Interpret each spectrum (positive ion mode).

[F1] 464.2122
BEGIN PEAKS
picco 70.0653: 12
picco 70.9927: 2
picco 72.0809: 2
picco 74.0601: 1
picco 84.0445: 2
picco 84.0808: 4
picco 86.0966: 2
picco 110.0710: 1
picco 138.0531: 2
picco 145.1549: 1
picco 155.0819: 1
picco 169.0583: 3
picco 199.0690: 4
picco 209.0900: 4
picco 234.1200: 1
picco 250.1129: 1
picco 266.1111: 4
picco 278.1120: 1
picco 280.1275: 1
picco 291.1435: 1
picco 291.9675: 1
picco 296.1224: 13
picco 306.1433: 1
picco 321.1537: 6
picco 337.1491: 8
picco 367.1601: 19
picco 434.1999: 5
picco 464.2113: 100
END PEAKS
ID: Likely formula C19H31N5O7 ([M+Na]+, ion C19H31N5NaO7+). Class: Polypeptides. Retention time: 105 s.
Fragment ions: 464.2113 C19H31N5NaO7+ (precursor); 434.1999 C18H29N5NaO6+ (CH2O lost); 337.1491 C13H22N4NaO5+; 321.1537 C13H22N4NaO4+; 306.1433 C13H21N3NaO4+; 296.1224 C11H19N3NaO5+; 280.1275 C11H19N3NaO4+; 278.1120 C11H17N3NaO4+; 266.1111 C10H17N3NaO4+; 250.1129 C5H17N5NaO5+; 234.1200 C7H16N5O4+; 209.0900 C8H14N2NaO3+; 199.0690 C6H12N2NaO4+; 169.0583 C5H10N2NaO3+; 155.0819 C7H11N2O2+; 138.0531 C5H9NNaO2+; 110.0710 C5H8N3+; 86.0966 C5H12N+; 84.0808 C5H10N+; 84.0445 C4H6NO+; 74.0601 C3H8NO+; 72.0809 C4H10N+; 70.0653 C4H8N+
Candidates for C19H31N5O7 [M+Na]+, with the chance of each: CC(NC(=O)C1CCCN1C(=O)C(C)NC(=O)C(N)CO)C(=O)N1CCCC1C(=O)O (in silico) 21%; something else 79%

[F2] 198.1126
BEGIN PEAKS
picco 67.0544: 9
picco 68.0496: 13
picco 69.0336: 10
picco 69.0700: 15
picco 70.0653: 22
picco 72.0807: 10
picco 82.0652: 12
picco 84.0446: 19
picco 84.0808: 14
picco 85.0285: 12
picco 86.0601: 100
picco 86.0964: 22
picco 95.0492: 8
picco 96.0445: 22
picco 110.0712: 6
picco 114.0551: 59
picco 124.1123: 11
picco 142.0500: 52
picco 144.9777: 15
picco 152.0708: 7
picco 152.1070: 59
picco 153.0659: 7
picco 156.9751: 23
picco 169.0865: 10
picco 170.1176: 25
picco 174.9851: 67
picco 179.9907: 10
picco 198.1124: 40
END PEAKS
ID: The ion is C10H16NO3+. Retention time: 119 s.
Fragment ions: 198.1124 C10H16NO3+ (precursor); 170.1176 C9H16NO2+ (CO lost); 169.0865 C9H13O3+ (CH3N lost); 152.1070 C9H14NO+ (CH2O2 lost); 152.0708 C8H10NO2+ (C2H6O lost); 142.0500 C6H8NO3+ (C4H8 lost); 124.1123 C8H14N+ (C2H2O3 lost); 114.0551 C5H8NO2+ (C5H8O lost); 96.0445 C5H6NO+; 95.0492 C6H7O+; 86.0964 C5H12N+; 86.0601 C4H8NO+; 85.0285 C4H5O2+; 84.0808 C5H10N+; 84.0446 C4H6NO+; 82.0652 C5H8N+; 72.0807 C4H10N+; 70.0653 C4H8N+; 69.0700 C5H9+; 69.0336 C4H5O+; 68.0496 C4H6N+; 67.0544 C5H7+

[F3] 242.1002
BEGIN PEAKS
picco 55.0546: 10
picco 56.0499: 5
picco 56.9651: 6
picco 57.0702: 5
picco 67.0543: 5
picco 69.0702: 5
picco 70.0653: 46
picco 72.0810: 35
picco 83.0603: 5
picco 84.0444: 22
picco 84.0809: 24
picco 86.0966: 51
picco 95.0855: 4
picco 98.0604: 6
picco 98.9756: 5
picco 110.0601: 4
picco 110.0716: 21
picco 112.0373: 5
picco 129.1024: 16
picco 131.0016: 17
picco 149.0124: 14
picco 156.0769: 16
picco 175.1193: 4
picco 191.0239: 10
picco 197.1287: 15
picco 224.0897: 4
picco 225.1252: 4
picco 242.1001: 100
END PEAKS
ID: Likely formula C9H17NO5 ([M+Na]+, ion C9H17NNaO5+). Retention time: 106 s.
Fragment ions: 242.1001 C9H17NNaO5+ (precursor); 224.0897 C9H15NNaO4+ (H2O lost); 112.0373 C3H7NNaO2+; 110.0601 C6H8NO+; 98.0604 C5H8NO+; 95.0855 C7H11+; 86.0966 C5H12N+; 84.0809 C5H10N+; 84.0444 C4H6NO+; 72.0810 C4H10N+; 70.0653 C4H8N+; 69.0702 C5H9+; 67.0543 C5H7+; 57.0702 C4H9+; 56.0499 C3H6N+; 55.0546 C4H7+
Candidates for C9H17NO5 [M+Na]+, with the chance of each: pantothenic acid, CC(C)(CO)C(O)C(=O)NCCC(=O)O 35%; CC(C)(CO)C(O)C(=O)OCCC(N)=O 4%; something else 61%

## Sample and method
Organism: Mus musculus
MS platform: Q Exactive
Preparation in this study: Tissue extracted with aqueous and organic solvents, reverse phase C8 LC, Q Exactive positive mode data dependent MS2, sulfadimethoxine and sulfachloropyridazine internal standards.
Time: 89 days post infection
Method: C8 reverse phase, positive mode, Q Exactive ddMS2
Health: healthy
Material: small intestine tissue
Setting: jejunum
Treatment: uninfected control
Distance from anus: 25 cm
Title: Mice GIMap Small-Intestine Positive
